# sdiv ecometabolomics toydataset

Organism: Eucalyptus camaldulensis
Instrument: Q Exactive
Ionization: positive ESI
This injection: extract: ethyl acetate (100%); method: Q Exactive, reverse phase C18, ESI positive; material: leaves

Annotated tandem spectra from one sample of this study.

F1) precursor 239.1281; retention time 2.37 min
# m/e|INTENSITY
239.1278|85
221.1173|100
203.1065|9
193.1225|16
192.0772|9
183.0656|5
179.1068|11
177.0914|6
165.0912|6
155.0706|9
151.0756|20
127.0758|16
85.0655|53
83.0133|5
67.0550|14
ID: C13H19O4+; most likely C13H18O4 as [M+H]+. No structure assigned.
Peaks: 67.0550: C5H7+; 83.0133: C4H3O2+; 85.0655: C5H9O+; 127.0758: C7H11O2+; 151.0756: C9H11O2+ loss of C4H8O2; 155.0706: C8H11O3+ loss of C5H8O; 165.0912: C10H13O2+ loss of C3H6O2; 177.0914: C11H13O2+ loss of C2H6O2; 179.1068: C11H15O2+ loss of C2H4O2; 183.0656: C9H11O4+ loss of C4H8; 193.1225: C12H17O2+ loss of CH2O2; 203.1065: C13H15O2+ loss of 2 H2O; 221.1173: C13H17O3+ loss of H2O; 239.1278: C13H19O4+ (precursor)
Candidates for C13H18O4 [M+H]+, with the chance of each: CCC(C)C(=O)C1=C(O)C(C)=C(O)C(C)C1=O (in silico) (14%); Aspidinol D, CCC(C)C(=O)c1c(O)cc(OC)c(C)c1O (13%); CCC(C)C(=O)c1c(OC)cc(O)c(C)c1O (6%); Fraginol, CCCC(=O)C1=C(O)C(C)(C)C(O)=C(C)C1=O (4%); none of these (63%)

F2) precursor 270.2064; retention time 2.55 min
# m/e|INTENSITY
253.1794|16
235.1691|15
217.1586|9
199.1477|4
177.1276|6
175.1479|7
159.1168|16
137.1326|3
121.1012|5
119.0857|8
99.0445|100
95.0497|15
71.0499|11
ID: Ion formula C15H28NO3+; adduct and structure open.
Peaks: 71.0499: C4H7O+; 95.0497: C6H7O+; 99.0445: C5H7O2+; 119.0857: C9H11+; 121.1012: C9H13+; 159.1168: C12H15+; 175.1479: C13H19+ loss of C2H9NO3; 177.1276: C12H17O+ loss of C3H11NO2; 199.1477: C15H19+ loss of H9NO3; 217.1586: C15H21O+ loss of 2 H2O + NH3; 235.1691: C15H23O2+ loss of H2O + NH3; 253.1794: C15H25O3+ loss of NH3

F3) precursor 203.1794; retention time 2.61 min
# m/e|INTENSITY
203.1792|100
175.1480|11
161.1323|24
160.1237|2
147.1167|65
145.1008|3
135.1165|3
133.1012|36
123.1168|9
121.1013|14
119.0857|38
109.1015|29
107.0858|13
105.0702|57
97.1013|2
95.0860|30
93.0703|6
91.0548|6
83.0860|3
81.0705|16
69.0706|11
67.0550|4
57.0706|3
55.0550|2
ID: Ion formula C15H23+; adduct and structure open.
Peaks: 57.0706: C4H9+; 67.0550: C5H7+; 69.0706: C5H9+; 81.0705: C6H9+; 83.0860: C6H11+; 91.0548: C7H7+; 93.0703: C7H9+; 95.0860: C7H11+; 105.0702: C8H9+ loss of C7H14; 107.0858: C8H11+ loss of C7H12; 109.1015: C8H13+ loss of C7H10; 119.0857: C9H11+ loss of C6H12; 121.1013: C9H13+ loss of C6H10; 123.1168: C9H15+ loss of C6H8; 133.1012: C10H13+ loss of C5H10; 135.1165: C10H15+ loss of C5H8; 145.1008: C11H13+ loss of C4H10; 147.1167: C11H15+ loss of C4H8; 161.1323: C12H17+ loss of C3H6; 175.1480: C13H19+ loss of C2H4; 203.1792: C15H23+ (precursor)

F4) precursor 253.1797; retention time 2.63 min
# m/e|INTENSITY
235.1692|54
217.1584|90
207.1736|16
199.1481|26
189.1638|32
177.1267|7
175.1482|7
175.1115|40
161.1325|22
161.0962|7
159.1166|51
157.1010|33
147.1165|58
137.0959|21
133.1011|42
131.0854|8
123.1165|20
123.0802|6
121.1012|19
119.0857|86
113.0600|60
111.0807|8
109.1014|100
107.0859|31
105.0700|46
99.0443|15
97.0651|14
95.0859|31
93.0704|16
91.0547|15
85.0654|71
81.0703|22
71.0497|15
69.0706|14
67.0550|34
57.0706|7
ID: C15H25O3+; most likely C15H24O3 as [M+H]+. No structure assigned.
Peaks: 57.0706: C4H9+; 67.0550: C5H7+; 69.0706: C5H9+; 71.0497: C4H7O+; 81.0703: C6H9+; 85.0654: C5H9O+; 91.0547: C7H7+; 93.0704: C7H9+; 95.0859: C7H11+; 97.0651: C6H9O+; 99.0443: C5H7O2+; 105.0700: C8H9+; 107.0859: C8H11+; 109.1014: C8H13+; 111.0807: C7H11O+; 113.0600: C6H9O2+; 119.0857: C9H11+; 121.1012: C9H13+; 123.0802: C8H11O+; 123.1165: C9H15+; 131.0854: C10H11+; 133.1011: C10H13+; 137.0959: C9H13O+; 147.1165: C11H15+; 157.1010: C12H13+ loss of C3H12O3; 159.1166: C12H15+ loss of C3H10O3; 161.1325: C12H17+ loss of C3H8O3; 175.1115: C12H15O+ loss of C3H10O2; 175.1482: C13H19+ loss of C2H6O3; 189.1638: C14H21+ loss of CH2O2 + H2O; 199.1481: C15H19+ loss of 3 H2O; 217.1584: C15H21O+ loss of 2 H2O; 235.1692: C15H23O2+ loss of H2O

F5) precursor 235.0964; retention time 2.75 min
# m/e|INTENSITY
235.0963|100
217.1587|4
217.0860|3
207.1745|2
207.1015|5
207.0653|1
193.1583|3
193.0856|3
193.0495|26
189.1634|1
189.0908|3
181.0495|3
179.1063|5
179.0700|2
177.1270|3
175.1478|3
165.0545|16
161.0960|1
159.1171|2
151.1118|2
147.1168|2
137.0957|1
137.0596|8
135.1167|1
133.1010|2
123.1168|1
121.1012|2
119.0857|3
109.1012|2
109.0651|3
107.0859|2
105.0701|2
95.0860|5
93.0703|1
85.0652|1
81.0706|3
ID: Ion formula C13H15O4+; adduct and structure open.
Peaks: 81.0706: C6H9+; 85.0652: C5H9O+; 93.0703: C7H9+; 95.0860: C7H11+; 105.0701: C8H9+; 107.0859: C8H11+; 109.0651: C7H9O+; 119.0857: C9H11+; 121.1012: C9H13+; 133.1010: C10H13+; 135.1167: C10H15+ loss of C3O4; 137.0596: C8H9O2+ loss of C5H6O2; 137.0957: C9H13O+ loss of C4H2O3; 147.1168: C11H15+ loss of C2O4; 151.1118: C10H15O+ loss of C3O3; 161.0960: C11H13O+ loss of C2H2O3; 165.0545: C9H9O3+ loss of C4H6O; 179.0700: C10H11O3+ loss of C3H4O; 179.1063: C11H15O2+ loss of C2O2; 181.0495: C9H9O4+ loss of C4H6; 189.0908: C12H13O2+ loss of CH2O2; 193.0495: C10H9O4+ loss of C3H6; 193.0856: C11H13O3+ loss of C2H2O; 207.0653: C11H11O4+ loss of C2H4; 207.1015: C12H15O3+ loss of CO; 217.0860: C13H13O3+ loss of H2O; 235.0963: C13H15O4+ (precursor)
Candidates for C13H16O5 [M+H-H2O]+, with the chance of each: grandinol, Cc1c(O)c(C=O)c(O)c(C(=O)CC(C)C)c1O (20%); none of these (80%)

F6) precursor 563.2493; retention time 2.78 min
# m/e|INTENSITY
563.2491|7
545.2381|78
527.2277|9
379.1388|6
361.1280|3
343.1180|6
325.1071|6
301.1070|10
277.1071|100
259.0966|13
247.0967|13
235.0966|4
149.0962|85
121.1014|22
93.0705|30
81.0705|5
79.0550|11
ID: Ion formula C29H39O11+; adduct and structure open. Likely class: Benzopyrans.
Peaks: 79.0550: C6H7+; 81.0705: C6H9+; 93.0705: C7H9+; 121.1014: C9H13+; 149.0962: C10H13O+; 247.0967: C14H15O4+; 259.0966: C15H15O4+; 277.1071: C15H17O5+; 301.1070: C17H17O5+; 325.1071: C19H17O5+; 343.1180: C19H19O6+; 379.1388: C19H23O8+; 527.2277: C29H35O9+ loss of 2 H2O; 545.2381: C29H37O10+ loss of H2O; 563.2491: C29H39O11+ (precursor)

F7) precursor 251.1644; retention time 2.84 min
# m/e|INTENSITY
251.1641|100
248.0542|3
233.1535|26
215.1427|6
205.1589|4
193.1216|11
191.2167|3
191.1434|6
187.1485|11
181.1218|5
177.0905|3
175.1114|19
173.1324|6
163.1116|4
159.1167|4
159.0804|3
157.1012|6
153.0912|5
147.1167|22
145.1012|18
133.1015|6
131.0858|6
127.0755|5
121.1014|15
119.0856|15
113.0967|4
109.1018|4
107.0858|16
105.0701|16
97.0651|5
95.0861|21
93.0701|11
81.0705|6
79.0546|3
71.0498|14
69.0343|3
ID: C15H23O3+; most likely C15H22O3 as [M+H]+. No structure assigned.
Peaks: 69.0343: C4H5O+; 71.0498: C4H7O+; 79.0546: C6H7+; 81.0705: C6H9+; 93.0701: C7H9+; 95.0861: C7H11+; 97.0651: C6H9O+; 105.0701: C8H9+; 107.0858: C8H11+; 109.1018: C8H13+; 113.0967: C7H13O+; 119.0856: C9H11+; 121.1014: C9H13+; 127.0755: C7H11O2+; 131.0858: C10H11+; 133.1015: C10H13+; 145.1012: C11H13+; 147.1167: C11H15+; 153.0912: C9H13O2+ loss of C6H10O; 157.1012: C12H13+ loss of C3H10O3; 159.1167: C12H15+ loss of C3H8O3; 163.1116: C11H15O+ loss of C4H8O2; 173.1324: C13H17+ loss of C2H6O3; 175.1114: C12H15O+ loss of C3H8O2; 177.0905: C11H13O2+ loss of C4H10O; 181.1218: C11H17O2+ loss of C4H6O; 187.1485: C14H19+ loss of CH2O2 + H2O; 191.1434: C13H19O+ loss of C2H4O2; 205.1589: C14H21O+ loss of CH2O2; 215.1427: C15H19O+ loss of 2 H2O; 233.1535: C15H21O2+ loss of H2O; 251.1641: C15H23O3+ (precursor)

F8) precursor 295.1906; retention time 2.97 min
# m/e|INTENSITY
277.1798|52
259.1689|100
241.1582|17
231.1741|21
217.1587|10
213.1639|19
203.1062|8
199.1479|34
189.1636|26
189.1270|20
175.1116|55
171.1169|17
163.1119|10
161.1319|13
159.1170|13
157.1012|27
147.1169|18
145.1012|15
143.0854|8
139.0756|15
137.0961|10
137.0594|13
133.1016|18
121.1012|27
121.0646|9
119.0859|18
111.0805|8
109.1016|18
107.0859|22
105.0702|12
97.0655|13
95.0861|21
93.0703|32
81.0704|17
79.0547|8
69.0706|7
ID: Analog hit: Verrucarol | CC1=CC2OC3CC(O)C(C)(C2(CO)CC1)C31CO1 | [M+H]+ | delta +28.0313 | +C2H4. Likely C17H26O4, observed as [M+H]+. The formula is firmer than the structure.
Peaks: 79.0547: C6H7+; 81.0704: C6H9+; 93.0703: C7H9+; 95.0861: C7H11+; 97.0655: C6H9O+; 105.0702: C8H9+; 107.0859: C8H11+; 109.1016: C8H13+; 119.0859: C9H11+; 121.0646: C8H9O+; 121.1012: C9H13+; 133.1016: C10H13+; 137.0961: C9H13O+; 143.0854: C11H11+; 145.1012: C11H13+; 147.1169: C11H15+; 157.1012: C12H13+; 159.1170: C12H15+; 161.1319: C12H17+; 163.1119: C11H15O+; 175.1116: C12H15O+; 189.1270: C13H17O+; 189.1636: C14H21+; 199.1479: C15H19+ loss of C2H8O4; 213.1639: C16H21+ loss of CH6O4; 217.1587: C15H21O+ loss of C2H6O3; 231.1741: C16H23O+ loss of CH2O2 + H2O; 241.1582: C17H21O+ loss of 3 H2O; 259.1689: C17H23O2+ loss of 2 H2O; 277.1798: C17H25O3+ loss of H2O

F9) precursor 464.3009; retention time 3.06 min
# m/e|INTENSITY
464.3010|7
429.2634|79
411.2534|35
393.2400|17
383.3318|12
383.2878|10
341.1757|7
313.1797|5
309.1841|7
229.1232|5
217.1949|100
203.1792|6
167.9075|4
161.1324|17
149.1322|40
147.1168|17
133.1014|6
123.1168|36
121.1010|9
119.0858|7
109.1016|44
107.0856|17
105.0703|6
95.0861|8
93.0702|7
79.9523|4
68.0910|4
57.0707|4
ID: C26H42NO6+; most likely C26H38O6 as [M+NH4]+. No structure assigned.
Peaks: 57.0707: C4H9+; 93.0702: C7H9+; 95.0861: C7H11+; 105.0703: C8H9+; 107.0856: C8H11+; 109.1016: C8H13+; 119.0858: C9H11+; 121.1010: C9H13+; 123.1168: C9H15+; 133.1014: C10H13+; 147.1168: C11H15+; 149.1322: C11H17+; 161.1324: C12H17+; 203.1792: C15H23+; 217.1949: C16H25+; 229.1232: C15H17O2+; 411.2534: C26H35O4+ loss of 2 H2O + NH3; 429.2634: C26H37O5+ loss of H2O + NH3; 464.3010: C26H42NO6+ (precursor)
Candidates for C26H38O6 [M+NH4]+, with the chance of each: COC(=O)C12C(=O)C(C)(O)C(=O)C1(C)C(C)=CC1C3(C)CCC(O)C(C)(C)C3CCC12C (6%); CC(C)C1=C2C3CC=C4C(O)C5(O)CCOC6OC(C4C6(O)C5O)C3(C)CCC2(C)CC1 (4%); none of these (90%)

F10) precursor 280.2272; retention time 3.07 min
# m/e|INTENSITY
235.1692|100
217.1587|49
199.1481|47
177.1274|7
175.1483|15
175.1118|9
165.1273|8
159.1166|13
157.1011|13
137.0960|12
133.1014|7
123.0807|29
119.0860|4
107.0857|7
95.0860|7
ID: Ion formula C17H30NO2+; adduct and structure open.
Peaks: 95.0860: C7H11+; 107.0857: C8H11+; 123.0807: C8H11O+; 133.1014: C10H13+; 137.0960: C9H13O+; 165.1273: C11H17O+; 175.1483: C13H19+; 177.1274: C12H17O+; 199.1481: C15H19+ loss of C2H11NO2; 217.1587: C15H21O+ loss of C2H9NO; 235.1692: C15H23O2+ loss of C2H7N

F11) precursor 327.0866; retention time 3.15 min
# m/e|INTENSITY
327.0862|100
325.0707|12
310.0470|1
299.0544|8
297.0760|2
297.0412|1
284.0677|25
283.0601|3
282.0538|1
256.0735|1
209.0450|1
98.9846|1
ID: C18H15O6+; most likely C18H14O6 as [M+H]+. No structure assigned.
Peaks: 283.0601: C16H11O5+ loss of C2H4O; 284.0677: C16H12O5+•; 297.0760: C17H13O5+ loss of CH2O; 299.0544: C16H11O6+ loss of C2H4; 327.0862: C18H15O6+ (precursor)
Candidates for C18H14O6 [M+H]+, with the chance of each: 8-formyl-4'-hydroxy-6,7-dimethoxyflavone, COc1cc2c(=O)cc(-c3ccc(O)cc3)oc2c(C=O)c1OC (5%); COc1ccc(-c2cc(=O)c3cc(OC)c(O)c(C=O)c3o2)cc1 (3%); COc1c(C)c(O)c2c(=O)cc(-c3ccc(O)cc3)oc2c1C=O (in silico) (3%); none of these (89%)

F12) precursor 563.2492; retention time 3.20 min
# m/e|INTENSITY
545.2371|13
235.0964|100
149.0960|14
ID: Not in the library, but it fragments like cypellocarpin C (Cc1cc(=O)c2c(O)cc(OC3OC(COC(=O)C4=CCC(C(C)(C)O)CC4)C(O)C(O)C3O)cc2o1) offset by +42.0470 = +C3H6. That gives C29H38O11 ([M+H]+).
Peaks: 149.0960: C10H13O+; 235.0964: C13H15O4+; 545.2371: C29H37O10+ loss of H2O

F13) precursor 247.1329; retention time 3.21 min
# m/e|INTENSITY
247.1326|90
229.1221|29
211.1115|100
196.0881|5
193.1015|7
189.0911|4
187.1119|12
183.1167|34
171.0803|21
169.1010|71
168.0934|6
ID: Ion formula C15H19O3+; adduct and structure open.
Peaks: 169.1010: C13H13+ loss of C2H6O3; 171.0803: C12H11O+ loss of C3H8O2; 183.1167: C14H15+ loss of CH2O2 + H2O; 187.1119: C13H15O+ loss of C2H4O2; 189.0911: C12H13O2+ loss of C3H6O; 193.1015: C15H13+ loss of 3 H2O; 211.1115: C15H15O+ loss of 2 H2O; 229.1221: C15H17O2+ loss of H2O; 247.1326: C15H19O3+ (precursor)

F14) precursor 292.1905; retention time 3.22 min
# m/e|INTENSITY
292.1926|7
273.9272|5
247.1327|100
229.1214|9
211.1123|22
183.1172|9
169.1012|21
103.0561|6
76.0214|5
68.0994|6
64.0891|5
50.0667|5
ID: Ion formula C17H26NO3+; adduct and structure open.
Peaks: 183.1172: C14H15+; 211.1123: C15H15O+ loss of C2H11NO2; 247.1327: C15H19O3+ loss of C2H7N; 292.1926: C17H26NO3+ (precursor)

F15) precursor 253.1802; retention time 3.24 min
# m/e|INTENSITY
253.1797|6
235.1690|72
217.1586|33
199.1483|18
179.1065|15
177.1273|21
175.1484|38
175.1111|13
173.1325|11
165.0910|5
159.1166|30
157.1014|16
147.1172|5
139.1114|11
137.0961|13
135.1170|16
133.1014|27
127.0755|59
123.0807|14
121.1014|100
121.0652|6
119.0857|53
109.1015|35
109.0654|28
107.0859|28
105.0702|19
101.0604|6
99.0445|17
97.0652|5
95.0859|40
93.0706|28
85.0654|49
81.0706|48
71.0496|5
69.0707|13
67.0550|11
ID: Ion formula C15H25O3+; adduct and structure open.
Peaks: 67.0550: C5H7+; 69.0707: C5H9+; 71.0496: C4H7O+; 81.0706: C6H9+; 85.0654: C5H9O+; 93.0706: C7H9+; 95.0859: C7H11+; 97.0652: C6H9O+; 99.0445: C5H7O2+; 101.0604: C5H9O2+; 105.0702: C8H9+; 107.0859: C8H11+; 109.0654: C7H9O+; 109.1015: C8H13+; 119.0857: C9H11+; 121.0652: C8H9O+; 121.1014: C9H13+; 123.0807: C8H11O+; 127.0755: C7H11O2+; 133.1014: C10H13+; 135.1170: C10H15+; 137.0961: C9H13O+; 139.1114: C9H15O+; 147.1172: C11H15+; 157.1014: C12H13+ loss of C3H12O3; 159.1166: C12H15+ loss of C3H10O3; 165.0910: C10H13O2+ loss of C5H12O; 173.1325: C13H17+ loss of C2H8O3; 175.1484: C13H19+ loss of C2H6O3; 177.1273: C12H17O+ loss of C3H8O2; 179.1065: C11H15O2+ loss of C4H10O; 199.1483: C15H19+ loss of 3 H2O; 217.1586: C15H21O+ loss of 2 H2O; 235.1690: C15H23O2+ loss of H2O; 253.1797: C15H25O3+ (precursor)

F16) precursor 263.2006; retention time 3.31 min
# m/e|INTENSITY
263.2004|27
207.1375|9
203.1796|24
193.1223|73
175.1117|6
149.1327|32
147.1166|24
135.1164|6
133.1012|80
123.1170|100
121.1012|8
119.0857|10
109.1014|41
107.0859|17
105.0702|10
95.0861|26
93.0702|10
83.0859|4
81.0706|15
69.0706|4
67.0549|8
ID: Ion formula C17H27O2+; adduct and structure open.
Peaks: 67.0549: C5H7+; 81.0706: C6H9+; 93.0702: C7H9+; 95.0861: C7H11+; 105.0702: C8H9+; 107.0859: C8H11+; 109.1014: C8H13+; 119.0857: C9H11+; 121.1012: C9H13+; 123.1170: C9H15+; 133.1012: C10H13+; 135.1164: C10H15+; 147.1166: C11H15+; 149.1327: C11H17+; 175.1117: C12H15O+ loss of C5H12O; 193.1223: C12H17O2+ loss of C5H10; 203.1796: C15H23+ loss of C2H4O2; 207.1375: C13H19O2+ loss of C4H8; 263.2004: C17H27O2+ (precursor)

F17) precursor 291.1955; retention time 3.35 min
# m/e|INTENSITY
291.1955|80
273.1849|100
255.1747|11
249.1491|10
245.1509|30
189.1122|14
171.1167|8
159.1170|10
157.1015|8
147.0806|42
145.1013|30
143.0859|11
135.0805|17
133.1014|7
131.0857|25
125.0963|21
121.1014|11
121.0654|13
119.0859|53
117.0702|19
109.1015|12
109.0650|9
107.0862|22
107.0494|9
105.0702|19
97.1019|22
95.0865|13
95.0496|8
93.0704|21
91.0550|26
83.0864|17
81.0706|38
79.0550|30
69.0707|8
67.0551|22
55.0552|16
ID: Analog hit: FA 18:2;O3 | [M+H-2H2O]+ | delta -2.0157 | -H2. Ion formula C18H27O3+. The formula is firmer than the structure.
Peaks: 55.0552: C4H7+; 67.0551: C5H7+; 69.0707: C5H9+; 79.0550: C6H7+; 81.0706: C6H9+; 83.0864: C6H11+; 91.0550: C7H7+; 93.0704: C7H9+; 95.0496: C6H7O+; 95.0865: C7H11+; 97.1019: C7H13+; 105.0702: C8H9+; 107.0494: C7H7O+; 107.0862: C8H11+; 109.0650: C7H9O+; 109.1015: C8H13+; 117.0702: C9H9+; 119.0859: C9H11+; 121.0654: C8H9O+; 121.1014: C9H13+; 125.0963: C8H13O+; 131.0857: C10H11+; 133.1014: C10H13+; 135.0805: C9H11O+; 143.0859: C11H11+; 145.1013: C11H13+; 147.0806: C10H11O+; 157.1015: C12H13+; 159.1170: C12H15+; 171.1167: C13H15+; 255.1747: C18H23O+ loss of 2 H2O; 273.1849: C18H25O2+ loss of H2O; 291.1955: C18H27O3+ (precursor)

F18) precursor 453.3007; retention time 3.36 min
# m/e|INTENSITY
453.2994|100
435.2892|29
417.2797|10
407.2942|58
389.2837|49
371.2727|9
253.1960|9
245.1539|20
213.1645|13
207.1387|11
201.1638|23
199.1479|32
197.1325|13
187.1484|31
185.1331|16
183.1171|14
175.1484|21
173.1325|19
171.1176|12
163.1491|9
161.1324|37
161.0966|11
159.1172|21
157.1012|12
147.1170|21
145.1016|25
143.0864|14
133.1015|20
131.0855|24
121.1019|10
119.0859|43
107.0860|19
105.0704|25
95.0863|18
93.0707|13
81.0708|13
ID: Ion formula C29H41O4+; adduct and structure open.
Peaks: 81.0708: C6H9+; 93.0707: C7H9+; 95.0863: C7H11+; 105.0704: C8H9+; 107.0860: C8H11+; 119.0859: C9H11+; 121.1019: C9H13+; 131.0855: C10H11+; 133.1015: C10H13+; 143.0864: C11H11+; 145.1016: C11H13+; 147.1170: C11H15+; 157.1012: C12H13+; 159.1172: C12H15+; 161.0966: C11H13O+; 161.1324: C12H17+; 163.1491: C12H19+; 171.1176: C13H15+; 173.1325: C13H17+; 175.1484: C13H19+; 183.1171: C14H15+; 185.1331: C14H17+; 187.1484: C14H19+; 197.1325: C15H17+; 199.1479: C15H19+; 201.1638: C15H21+; 207.1387: C13H19O2+; 213.1645: C16H21+; 245.1539: C16H21O2+; 253.1960: C19H25+; 371.2727: C28H35+ loss of CH6O4; 389.2837: C28H37O+ loss of CH2O2 + H2O; 407.2942: C28H39O2+ loss of CH2O2; 417.2797: C29H37O2+ loss of 2 H2O; 435.2892: C29H39O3+ loss of H2O; 453.2994: C29H41O4+ (precursor)
